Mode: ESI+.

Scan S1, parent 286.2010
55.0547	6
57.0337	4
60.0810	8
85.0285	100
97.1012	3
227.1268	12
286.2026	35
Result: C15H27NO4, seen as [M+H]+: CAR 8:1. The chain is known only by its carbons and double bonds. Observed at 7.2 min.
Peak assignments: m/z 286.2026 C15H28NO4+ precursor | m/z 227.1268 C12H19O4+ (loss of C3H9N) | m/z 97.1012 C7H13+ | m/z 85.0285 C4H5O2+ | m/z 60.0810 C3H10N+ | m/z 55.0547 C4H7+

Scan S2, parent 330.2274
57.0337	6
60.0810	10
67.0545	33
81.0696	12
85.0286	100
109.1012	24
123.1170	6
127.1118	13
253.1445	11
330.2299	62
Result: CAR 10:1;O, C17H31NO5, [M+H]+; acylcarnitine by its class-specific fragments. The places of the oxygens and of any double bond are not determined. Observed at 7.2 min.
Peak assignments: m/z 330.2299 C17H32NO5+ precursor | m/z 127.1118 C8H15O+ | m/z 123.1170 C9H15+ | m/z 109.1012 C8H13+ | m/z 85.0286 C4H5O2+ | m/z 81.0696 C6H9+ | m/z 67.0545 C5H7+ | m/z 60.0810 C3H10N+ | m/z 57.0337 C3H5O+

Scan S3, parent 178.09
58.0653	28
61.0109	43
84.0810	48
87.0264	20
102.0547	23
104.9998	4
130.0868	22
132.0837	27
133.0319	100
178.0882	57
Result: C7H15NO2S, [M+H]+: S(C)CCC(NCC)C(=O)O or an isomer (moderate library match). Observed at 7.8 min.
Peak assignments: m/z 178.0882 C7H16NO2S+ precursor | m/z 133.0319 C5H9O2S+ (loss of C2H7N) | m/z 132.0837 C6H14NS+ (loss of CH2O2) | m/z 130.0868 C6H12NO2+ (loss of CH4S) | m/z 104.9998 C3H5O2S+ (loss of C4H11N) | m/z 102.0547 C4H8NO2+ (loss of C3H8S) | m/z 87.0264 C4H7S+ (loss of C3H9NO2) | m/z 84.0810 C5H10N+ (loss of C2H6O2S) | m/z 61.0109 C2H5S+

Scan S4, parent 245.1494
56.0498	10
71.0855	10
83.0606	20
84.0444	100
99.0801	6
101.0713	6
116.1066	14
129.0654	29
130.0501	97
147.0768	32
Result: Level 2: C11H20N2O4 | [M+H]+ | CCCCCC(=O)NC(CCC(N)=O)C(=O)O Isomers are not excluded. Observed at 4.4 min.
Peak assignments: m/z 147.0768 C5H11N2O3+ (piece *NC(CCC(N)=O)C(=O)O) | m/z 130.0501 C5H8NO3+ (piece *C(CCC(N)=O)C(=O)O) | m/z 129.0654 C5H9N2O2+ | m/z 116.1066 C6H14NO+ (piece *NC(=O)CCCCC) | m/z 101.0713 C4H9N2O+ | m/z 99.0801 C6H11O+ (piece *C(=O)CCCCC) | m/z 84.0444 C4H6NO+ | m/z 83.0606 C4H7N2+ | m/z 71.0855 C5H11+ (piece *CCCCC)

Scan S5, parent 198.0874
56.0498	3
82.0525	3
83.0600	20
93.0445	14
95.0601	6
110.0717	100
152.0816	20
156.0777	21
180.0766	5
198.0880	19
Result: C8H11N3O3, seen as [M+H]+. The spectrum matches N-Acetylhistidine, CC(=O)NC(Cc1cnc[nH]1)C(=O)O (MSI level 2). Observed at 9.4 min.
Peak assignments: m/z 198.0880 C8H12N3O3+ precursor | m/z 180.0766 C8H10N3O2+ (loss of H2O) | m/z 152.0816 C7H10N3O+ (loss of CH2O2) | m/z 110.0717 C5H8N3+ histidine immonium | m/z 95.0601 C5H7N2+ | m/z 93.0445 C5H5N2+ | m/z 83.0600 C4H7N2+ (piece *Cc1cnc[nH]1) | m/z 56.0498 C3H6N+

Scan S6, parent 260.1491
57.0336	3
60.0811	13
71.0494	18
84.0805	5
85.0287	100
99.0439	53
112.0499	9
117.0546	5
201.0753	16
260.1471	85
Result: [M+H]+ of CAR 5:1;O, C12H21NO5 (rule-based lipid annotation). Observed at 8.4 min.
Peak assignments: m/z 260.1471 C12H22NO5+ precursor | m/z 201.0753 C9H13O5+ (loss of C3H9N) | m/z 117.0546 C5H9O3+ | m/z 99.0439 C5H7O2+ | m/z 85.0287 C4H5O2+ | m/z 84.0805 C5H10N+ | m/z 71.0494 C4H7O+ | m/z 60.0811 C3H10N+

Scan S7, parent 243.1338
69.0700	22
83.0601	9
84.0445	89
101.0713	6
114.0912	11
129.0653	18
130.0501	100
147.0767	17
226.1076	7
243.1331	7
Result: C11H18N2O4, [M+H]+, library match (level 2). SMILES CCCC=CC(=O)NC(CCC(N)=O)C(=O)O. Observed at 5.1 min.
Peak assignments: m/z 243.1331 C11H19N2O4+ precursor | m/z 226.1076 C11H16NO4+ (loss of NH3) | m/z 147.0767 C5H11N2O3+ (piece *NC(CCC(N)=O)C(=O)O) | m/z 130.0501 C5H8NO3+ (piece *C(CCC(N)=O)C(=O)O) | m/z 129.0653 C5H9N2O2+ | m/z 114.0912 C6H12NO+ (piece *NC(=O)C=CCCC) | m/z 101.0713 C4H9N2O+ | m/z 84.0445 C4H6NO+ | m/z 83.0601 C4H7N2+ | m/z 69.0700 C5H9+ (piece *C=CCCC)

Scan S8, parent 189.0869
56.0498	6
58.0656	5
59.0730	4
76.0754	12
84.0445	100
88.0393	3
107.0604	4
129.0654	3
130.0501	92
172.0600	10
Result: Neutral formula C7H12N2O4 ([M+H]+); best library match Aceglutamide, SMILES CC(=O)NC(CCC(N)=O)C(=O)O. Observed at 9.8 min.
Peak assignments: m/z 172.0600 C7H10NO4+ (loss of NH3) | m/z 130.0501 C5H8NO3+ (loss of C2H5NO) | m/z 129.0654 C5H9N2O2+ (loss of C2H4O2) | m/z 84.0445 C4H6NO+ | m/z 56.0498 C3H6N+

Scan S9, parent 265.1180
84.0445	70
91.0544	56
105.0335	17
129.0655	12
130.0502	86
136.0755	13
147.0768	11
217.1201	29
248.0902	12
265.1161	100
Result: C13H16N2O4, [M+H]+: Phenylacetylglutamine or an isomer (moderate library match). NC(=O)CCC(NC(=O)Cc1ccccc1)C(=O)O. Observed at 4.8 min.
Peak assignments: m/z 265.1161 C13H17N2O4+ precursor | m/z 147.0768 C5H11N2O3+ | m/z 136.0755 C8H10NO+ | m/z 130.0502 C5H8NO3+ | m/z 129.0655 C5H9N2O2+ | m/z 91.0544 C7H7+ | m/z 84.0445 C4H6NO+

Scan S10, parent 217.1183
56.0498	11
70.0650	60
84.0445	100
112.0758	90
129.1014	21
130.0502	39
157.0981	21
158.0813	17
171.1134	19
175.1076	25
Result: Formula only (level 4): C9H16N2O4, [M+H]+. Observed at 5.6 min.
Peak assignments: m/z 175.1076 C7H15N2O3+ (loss of C2H2O) | m/z 171.1134 C8H15N2O2+ (loss of CH2O2) | m/z 158.0813 C7H12NO3+ (loss of C2H5NO) | m/z 157.0981 C7H13N2O2+ (loss of C2H4O2) | m/z 130.0502 C5H8NO3+ (loss of C4H9NO) | m/z 129.1014 C6H13N2O+ (loss of C3H4O3) | m/z 112.0758 C6H10NO+ | m/z 84.0445 C4H6NO+ | m/z 70.0650 C4H8N+ | m/z 56.0498 C3H6N+

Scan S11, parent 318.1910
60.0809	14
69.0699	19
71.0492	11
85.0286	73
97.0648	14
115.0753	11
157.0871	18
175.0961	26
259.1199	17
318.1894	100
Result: Level 3: CAR 8:1;O2 | C15H27NO6 | [M+H]+. The places of the oxygens and of any double bond are not determined. Observed at 8.6 min.
Peak assignments: m/z 318.1894 C15H28NO6+ precursor | m/z 175.0961 C8H15O4+ | m/z 115.0753 C6H11O2+ | m/z 97.0648 C6H9O+ | m/z 85.0286 C4H5O2+ | m/z 71.0492 C4H7O+ | m/z 69.0699 C5H9+ | m/z 60.0809 C3H10N+

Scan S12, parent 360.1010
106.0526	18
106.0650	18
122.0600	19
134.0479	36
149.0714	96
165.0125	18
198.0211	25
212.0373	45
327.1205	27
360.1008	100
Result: Formula C17H17N3O4S, ion [M+H]+. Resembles Omeprazole sulfide 5-carboxylic acid (COc1ccc2[nH]c(SCc3ncc(C(=O)O)c(OC)c3C)nc2c1) but not peak for peak; possibly an isomer. Observed at 7.1 min.
Peak assignments: m/z 360.1008 C17H18N3O4S+ precursor | m/z 327.1205 C17H17N3O4+• | m/z 212.0373 C9H10NO3S+ | m/z 165.0125 C7H5N2OS+ | m/z 149.0714 C8H9N2O+ | m/z 134.0479 C7H6N2O+• | m/z 122.0600 C7H8NO+ | m/z 106.0650 C7H8N+

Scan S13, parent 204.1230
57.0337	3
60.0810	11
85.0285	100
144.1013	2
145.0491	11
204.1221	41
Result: [M+H]+ of Acetylcarnitine (C9H17NO4); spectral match. CC(=O)OC(CC(=O)[O-])C[N+](C)(C)C Shorthand CAR 2:0. No standard was run, so an isomer is possible. Observed at 9.4 min.
Peak assignments: m/z 204.1221 C9H18NO4+ precursor | m/z 145.0491 C6H9O4+ (loss of C3H9N) | m/z 144.1013 C7H14NO2+ (loss of C2H4O2) | m/z 85.0285 C4H5O2+ acylcarnitine marker | m/z 60.0810 C3H10N+ protonated trimethylamine | m/z 57.0337 C3H5O+

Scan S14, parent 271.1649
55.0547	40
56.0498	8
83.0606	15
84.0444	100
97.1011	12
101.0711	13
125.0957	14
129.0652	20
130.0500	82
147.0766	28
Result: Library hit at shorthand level: FA 8:1 amide of glutamine | C13H22N2O4 | [M+H]+. The chain is known only by its carbons and double bonds. Observed at 4.3 min.
Peak assignments: m/z 147.0766 C5H11N2O3+ | m/z 130.0500 C5H8NO3+ | m/z 129.0652 C5H9N2O2+ | m/z 125.0957 C8H13O+ | m/z 101.0711 C4H9N2O+ | m/z 97.1011 C7H13+ | m/z 84.0444 C4H6NO+ | m/z 83.0606 C4H7N2+ | m/z 56.0498 C3H6N+ | m/z 55.0547 C4H7+

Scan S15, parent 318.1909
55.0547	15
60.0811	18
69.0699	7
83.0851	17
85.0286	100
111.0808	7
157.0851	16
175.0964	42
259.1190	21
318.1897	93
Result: Suberoyl-L-carnitine, C15H27NO6, [M+H]+, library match (level 2). SMILES C[N+](C)(C)C(CCC(=O)[O-])OC(=O)CCCCCCC(=O)O. Observed at 9.2 min.
Peak assignments: m/z 318.1897 C15H28NO6+ precursor | m/z 175.0964 C8H15O4+ (piece *OC(=O)CCCCCCC(=O)O) | m/z 157.0851 C8H13O3+ (piece *C(=O)CCCCCCC(=O)O) | m/z 111.0808 C7H11O+ | m/z 85.0286 C4H5O2+ | m/z 83.0851 C6H11+ | m/z 69.0699 C5H9+ | m/z 60.0811 C3H10N+ protonated trimethylamine

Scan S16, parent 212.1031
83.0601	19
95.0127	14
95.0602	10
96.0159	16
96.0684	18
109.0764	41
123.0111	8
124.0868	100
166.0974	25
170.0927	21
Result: Formula C9H13N3O3, ion [M+H]+. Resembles N-Acetyl-3-methylhistidine (CC(=O)NC(Cc1cncn1C)C(=O)O) but not peak for peak; possibly an isomer. Observed at 7.4 min.
Peak assignments: m/z 170.0927 C7H12N3O2+ (loss of C2H2O) | m/z 166.0974 C8H12N3O+ (loss of CH2O2) | m/z 124.0868 C6H10N3+ (loss of C3H4O3) | m/z 109.0764 C6H9N2+ | m/z 95.0602 C5H7N2+ | m/z 83.0601 C4H7N2+

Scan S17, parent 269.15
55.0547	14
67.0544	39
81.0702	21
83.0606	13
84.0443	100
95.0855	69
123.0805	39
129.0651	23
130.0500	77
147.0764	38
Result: C13H20N2O4, [M+H]+: FA 8:2 amide of glutamine or an isomer (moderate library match). Observed at 4.4 min.
Peak assignments: m/z 147.0764 C5H11N2O3+ | m/z 130.0500 C5H8NO3+ | m/z 129.0651 C5H9N2O2+ | m/z 123.0805 C8H11O+ | m/z 95.0855 C7H11+ | m/z 84.0443 C4H6NO+ | m/z 83.0606 C4H7N2+ | m/z 81.0702 C6H9+ | m/z 67.0544 C5H7+

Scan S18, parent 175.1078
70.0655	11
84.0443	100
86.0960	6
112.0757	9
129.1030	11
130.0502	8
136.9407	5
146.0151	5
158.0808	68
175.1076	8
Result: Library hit: Theanine; C7H14N2O3; [M+H]+; CCNC(=O)CCC(N)C(=O)O. Could also be N-Alpha-Acetyl-Ornithine (CC(=O)NC(CCCN)C(=O)O). Observed at 7.5 min.
Peak assignments: m/z 175.1076 C7H15N2O3+ precursor | m/z 158.0808 C7H12NO3+ (loss of NH3) | m/z 130.0502 C5H8NO3+ (loss of C2H7N) | m/z 129.1030 C6H13N2O+ (loss of CH2O2) | m/z 84.0443 C4H6NO+ (loss of C3H9NO2) | m/z 70.0655 C4H8N+

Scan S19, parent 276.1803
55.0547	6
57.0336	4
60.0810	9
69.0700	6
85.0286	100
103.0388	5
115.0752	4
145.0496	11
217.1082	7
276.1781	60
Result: Fragments are those of a acylcarnitine. Mass fits CAR 6:0;O, C13H25NO5, as [M+H]+. The places of the oxygens and of any double bond are not determined. Observed at 8.2 min.
Peak assignments: m/z 276.1781 C13H26NO5+ precursor | m/z 145.0496 C6H9O4+ | m/z 115.0752 C6H11O2+ | m/z 103.0388 C4H7O3+ | m/z 85.0286 C4H5O2+ | m/z 69.0700 C5H9+ | m/z 60.0810 C3H10N+ | m/z 55.0547 C4H7+

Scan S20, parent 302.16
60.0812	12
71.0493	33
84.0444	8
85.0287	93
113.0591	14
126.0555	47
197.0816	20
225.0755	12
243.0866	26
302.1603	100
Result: Fragments are those of a acylcarnitine. Mass fits CAR 7:2;O2, C14H23NO6, as [M+H]+. Only the carbons, unsaturation and extra oxygens of the chain are known. Observed at 9.8 min.
Peak assignments: m/z 302.1603 C14H24NO6+ precursor | m/z 243.0866 C11H15O6+ (loss of C3H9N) | m/z 225.0755 C11H13O5+ (loss of C3H11NO) | m/z 197.0816 C10H13O4+ | m/z 126.0555 C6H8NO2+ | m/z 113.0591 C6H9O2+ | m/z 85.0287 C4H5O2+ | m/z 84.0444 C4H6NO+ | m/z 71.0493 C4H7O+ | m/z 60.0812 C3H10N+

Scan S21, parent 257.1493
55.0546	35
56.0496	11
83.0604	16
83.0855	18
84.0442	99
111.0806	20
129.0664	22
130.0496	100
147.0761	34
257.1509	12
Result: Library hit: CCCCC=CC(=O)NC(CCC(N)=O)C(=O)O; C12H20N2O4; [M+H]+. Stereochemistry is not determined. Observed at 7.1 min.
Peak assignments: m/z 257.1509 C12H21N2O4+ precursor | m/z 147.0761 C5H11N2O3+ (piece *NC(CCC(N)=O)C(=O)O) | m/z 130.0496 C5H8NO3+ (piece *C(CCC(N)=O)C(=O)O) | m/z 129.0664 C5H9N2O2+ | m/z 111.0806 C7H11O+ (piece *C(=O)C=CCCCC) | m/z 84.0442 C4H6NO+ | m/z 83.0855 C6H11+ (piece *C=CCCCC) | m/z 83.0604 C4H7N2+ | m/z 55.0546 C4H7+

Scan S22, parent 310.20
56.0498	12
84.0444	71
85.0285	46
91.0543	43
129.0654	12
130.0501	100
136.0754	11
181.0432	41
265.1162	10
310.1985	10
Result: acylcarnitine; CAR 10:3; C17H27NO4; [M+H]+. The chain is known only by its carbons and double bonds. Observed at 7.1 min.
Peak assignments: m/z 310.1985 C17H28NO4+ precursor | m/z 136.0754 C8H10NO+ | m/z 130.0501 C5H8NO3+ | m/z 91.0543 C7H7+ | m/z 85.0285 C4H5O2+ | m/z 84.0444 C4H6NO+ | m/z 56.0498 C3H6N+

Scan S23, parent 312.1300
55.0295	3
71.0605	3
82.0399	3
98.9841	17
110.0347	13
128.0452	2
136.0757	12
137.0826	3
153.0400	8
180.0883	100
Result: Neutral formula C12H17N5O5 ([M+H]+); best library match N2,N2-Dimethylguanosine, SMILES CN(C)c1nc(=O)c2ncn(C3OC(CO)C(O)C3O)c2[nH]1. Observed at 8.2 min.
Peak assignments: m/z 180.0883 C7H10N5O+ (piece *n1cnc2c(=O)nc(N(C)C)[nH]c21) | m/z 153.0400 C5H5N4O2+ | m/z 137.0826 C6H9N4+ | m/z 128.0452 C4H6N3O2+ | m/z 110.0347 C4H4N3O+ | m/z 71.0605 C3H7N2+ | m/z 55.0295 C2H3N2+

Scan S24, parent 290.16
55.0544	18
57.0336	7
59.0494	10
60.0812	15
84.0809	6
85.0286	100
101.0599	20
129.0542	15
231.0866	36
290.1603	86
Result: Lipid CAR 6:1;O2 (C13H23NO6, [M+H]+), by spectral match. Only the carbons, unsaturation and extra oxygens of the chain are known. Observed at 9.8 min.
Peak assignments: m/z 290.1603 C13H24NO6+ precursor | m/z 231.0866 C10H15O6+ (loss of C3H9N) | m/z 129.0542 C6H9O3+ | m/z 101.0599 C5H9O2+ | m/z 85.0286 C4H5O2+ | m/z 60.0812 C3H10N+ | m/z 59.0494 C3H7O+ | m/z 57.0336 C3H5O+ | m/z 55.0544 C4H7+

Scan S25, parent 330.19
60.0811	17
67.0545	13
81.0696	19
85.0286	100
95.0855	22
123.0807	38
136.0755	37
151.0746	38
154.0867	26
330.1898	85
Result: CAR 9:2;O2, C16H27NO6, [M+H]+; acylcarnitine by its class-specific fragments. Observed at 9.1 min.
Peak assignments: m/z 330.1898 C16H28NO6+ precursor | m/z 154.0867 C8H12NO2+ | m/z 151.0746 C9H11O2+ | m/z 136.0755 C8H10NO+ | m/z 123.0807 C8H11O+ | m/z 95.0855 C7H11+ | m/z 85.0286 C4H5O2+ | m/z 81.0696 C6H9+ | m/z 67.0545 C5H7+ | m/z 60.0811 C3H10N+

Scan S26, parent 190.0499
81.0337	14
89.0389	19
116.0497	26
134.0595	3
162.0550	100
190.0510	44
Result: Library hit: Kynurenic acid; C10H7NO3; [M+H]+; O=C(O)c1cc(=O)c2ccccc2[nH]1. Observed at 7.2 min.
Peak assignments: m/z 190.0510 C10H8NO3+ precursor | m/z 162.0550 C9H8NO2+ (loss of CO) | m/z 134.0595 C8H8NO+ (loss of C2O2) | m/z 116.0497 C8H6N+ (loss of C2H2O3) | m/z 89.0389 C7H5+

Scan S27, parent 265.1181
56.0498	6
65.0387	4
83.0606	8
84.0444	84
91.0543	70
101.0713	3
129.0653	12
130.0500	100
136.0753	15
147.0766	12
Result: Level 2: Phenylacetylglutamine | C13H16N2O4 | [M+H]+ | NC(=O)CCC(NC(=O)Cc1ccccc1)C(=O)O. Observed at 5.6 min.
Peak assignments: m/z 147.0766 C5H11N2O3+ (piece *NC(CCC(N)=O)C(=O)O) | m/z 136.0753 C8H10NO+ (piece *NC(=O)Cc1ccccc1) | m/z 130.0500 C5H8NO3+ (piece *C(CCC(N)=O)C(=O)O) | m/z 129.0653 C5H9N2O2+ | m/z 101.0713 C4H9N2O+ | m/z 91.0543 C7H7+ benzyl/tropylium | m/z 84.0444 C4H6NO+ | m/z 83.0606 C4H7N2+ | m/z 56.0498 C3H6N+

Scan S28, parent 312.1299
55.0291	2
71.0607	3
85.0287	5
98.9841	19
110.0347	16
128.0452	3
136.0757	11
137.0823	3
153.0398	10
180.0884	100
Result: Level 2: N2,N2-Dimethylguanosine | C12H17N5O5 | [M+H]+ | CN(C)c1nc(=O)c2ncn(C3OC(CO)C(O)C3O)c2[nH]1. Observed at 7.7 min.
Peak assignments: m/z 180.0884 C7H10N5O+ (piece *n1cnc2c(=O)nc(N(C)C)[nH]c21) | m/z 153.0398 C5H5N4O2+ | m/z 137.0823 C6H9N4+ | m/z 128.0452 C4H6N3O2+ | m/z 110.0347 C4H4N3O+ | m/z 71.0607 C3H7N2+ | m/z 55.0291 C2H3N2+

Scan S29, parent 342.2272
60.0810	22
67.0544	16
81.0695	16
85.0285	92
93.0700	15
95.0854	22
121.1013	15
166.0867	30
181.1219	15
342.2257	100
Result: CAR 11:2;O, C18H31NO5, [M+H]+; acylcarnitine by its class-specific fragments. Observed at 4.6 min.
Peak assignments: m/z 342.2257 C18H32NO5+ precursor | m/z 181.1219 C11H17O2+ | m/z 166.0867 C9H12NO2+ | m/z 121.1013 C9H13+ | m/z 95.0854 C7H11+ | m/z 93.0700 C7H9+ | m/z 85.0285 C4H5O2+ | m/z 81.0695 C6H9+ | m/z 67.0544 C5H7+ | m/z 60.0810 C3H10N+

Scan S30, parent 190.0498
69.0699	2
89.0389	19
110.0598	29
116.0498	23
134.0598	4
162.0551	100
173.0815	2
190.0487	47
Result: Unknown. Observed at 4.7 min.

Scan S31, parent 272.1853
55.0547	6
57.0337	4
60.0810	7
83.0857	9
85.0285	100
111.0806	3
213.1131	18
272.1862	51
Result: Lipid: CAR 7:1 (C14H25NO4, [M+H]+). Double-bond position and branching are not determined. Observed at 4.7 min.
Peak assignments: m/z 272.1862 C14H26NO4+ precursor | m/z 85.0285 C4H5O2+ | m/z 83.0857 C6H11+ | m/z 60.0810 C3H10N+ | m/z 55.0547 C4H7+

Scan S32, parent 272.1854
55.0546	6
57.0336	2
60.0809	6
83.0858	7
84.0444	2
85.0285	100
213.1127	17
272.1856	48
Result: Lipid: CAR 7:1 (C14H25NO4, [M+H]+). Observed at 5.8 min.
Peak assignments: m/z 272.1856 C14H26NO4+ precursor | m/z 213.1127 C11H17O4+ (loss of C3H9N) | m/z 85.0285 C4H5O2+ | m/z 83.0858 C6H11+ | m/z 60.0809 C3H10N+ | m/z 55.0546 C4H7+

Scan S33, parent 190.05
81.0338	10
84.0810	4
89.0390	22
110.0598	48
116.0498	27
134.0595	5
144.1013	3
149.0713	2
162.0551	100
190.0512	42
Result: Formula C10H7NO3, ion [M+H]+. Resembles Kynurenic acid (O=C(O)c1cc(=O)c2ccccc2[nH]1) but not peak for peak; possibly an isomer. Observed at 5.2 min.
Peak assignments: m/z 190.0512 C10H8NO3+ precursor | m/z 162.0551 C9H8NO2+ (loss of CO) | m/z 134.0595 C8H8NO+ (loss of C2O2) | m/z 116.0498 C8H6N+ (loss of C2H2O3) | m/z 89.0390 C7H5+

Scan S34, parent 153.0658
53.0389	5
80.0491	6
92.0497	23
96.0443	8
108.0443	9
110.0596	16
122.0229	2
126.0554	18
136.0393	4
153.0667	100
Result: [M+H]+ of C7H8N2O2. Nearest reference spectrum N1-Methyl-2-pyridone-5-carboxamide, Cn1cc(C(=N)O)ccc1=O; the fit is partial, so an isomer is as likely. Observed at 6.6 min.
Peak assignments: m/z 153.0667 C7H9N2O2+ precursor | m/z 136.0393 C7H6NO2+ (loss of NH3) | m/z 122.0229 C6H4NO2+ (loss of CH5N) | m/z 110.0596 C6H8NO+ (loss of HNCO) | m/z 108.0443 C6H6NO+ (loss of CH3NO) | m/z 92.0497 C6H6N+ (loss of CH3NO2) | m/z 80.0491 C5H6N+ (loss of C2H3NO2) | m/z 53.0389 C4H5+

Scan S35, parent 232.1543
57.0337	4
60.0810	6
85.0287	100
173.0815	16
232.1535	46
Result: [M]+ of CAR 4:0, C11H22NO4; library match, given at the level the spectrum supports. The spectrum gives chain length, not branching or attachment site. Observed at 8.1 min.
Peak assignments: m/z 232.1535 C11H22NO4+ precursor | m/z 173.0815 C8H13O4+ (loss of C3H9N) | m/z 85.0287 C4H5O2+ | m/z 60.0810 C3H10N+ | m/z 57.0337 C3H5O+

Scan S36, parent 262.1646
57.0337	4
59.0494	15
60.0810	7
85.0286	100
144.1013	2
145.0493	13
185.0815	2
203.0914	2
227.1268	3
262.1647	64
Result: [M+H]+ of CAR 5:0;O, C12H23NO5 (rule-based lipid annotation). The places of the oxygens and of any double bond are not determined. Observed at 9.2 min.
Peak assignments: m/z 262.1647 C12H24NO5+ precursor | m/z 145.0493 C6H9O4+ | m/z 85.0286 C4H5O2+ | m/z 60.0810 C3H10N+ | m/z 59.0494 C3H7O+

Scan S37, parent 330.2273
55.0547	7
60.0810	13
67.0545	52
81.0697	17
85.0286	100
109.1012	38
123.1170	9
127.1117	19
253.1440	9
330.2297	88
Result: Level 3: CAR 10:1;O | C17H31NO5 | [M+H]+. Only the carbons, unsaturation and extra oxygens of the chain are known. Observed at 4.6 min.
Peak assignments: m/z 330.2297 C17H32NO5+ precursor | m/z 253.1440 C14H21O4+ (loss of C3H11NO) | m/z 127.1117 C8H15O+ | m/z 123.1170 C9H15+ | m/z 109.1012 C8H13+ | m/z 85.0286 C4H5O2+ | m/z 81.0697 C6H9+ | m/z 67.0545 C5H7+ | m/z 60.0810 C3H10N+ | m/z 55.0547 C4H7+

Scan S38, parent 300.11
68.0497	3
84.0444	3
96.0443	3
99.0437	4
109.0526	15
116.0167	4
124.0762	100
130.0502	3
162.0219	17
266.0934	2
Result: No annotation. Observed at 7.8 min.

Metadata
Sample origin: Homo sapiens
Acquired on: Q Exactive
Material: urine
Smoking: NonSmoker
Clinical group: resistant hypertension patients
Method: pHILIC, Q Exactive, positive mode MS/MS
Extract: chloroform/methanol/water (1:3:1)
Study: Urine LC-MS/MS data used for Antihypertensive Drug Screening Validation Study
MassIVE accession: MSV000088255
